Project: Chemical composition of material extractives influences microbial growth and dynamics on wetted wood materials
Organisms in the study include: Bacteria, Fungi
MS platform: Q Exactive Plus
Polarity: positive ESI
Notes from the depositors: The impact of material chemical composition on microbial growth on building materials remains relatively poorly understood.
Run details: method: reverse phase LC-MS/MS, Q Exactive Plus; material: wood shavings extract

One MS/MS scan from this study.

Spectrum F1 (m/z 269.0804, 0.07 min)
54.9842: 2;
80.0351: 2;
163.0757: 3;
177.0907: 10;
195.1012: 14;
196.1047: 3;
198.9964: 2;
209.0595: 5 = C14H9O2+ (C2H4O2 lost);
212.0459: 3 = C13H8O3+•;
227.0700: 22 = C14H11O3+ (C2H2O lost);
237.0545: 10 = C15H9O3+ (CH4O lost);
241.0857: 13 = C15H13O3+ (CO lost);
254.0573: 5 = C15H10O4+•;
269.0803: 100 = C16H13O4+ precursor
Call: Ion formula C16H13O4+; adduct and structure open.
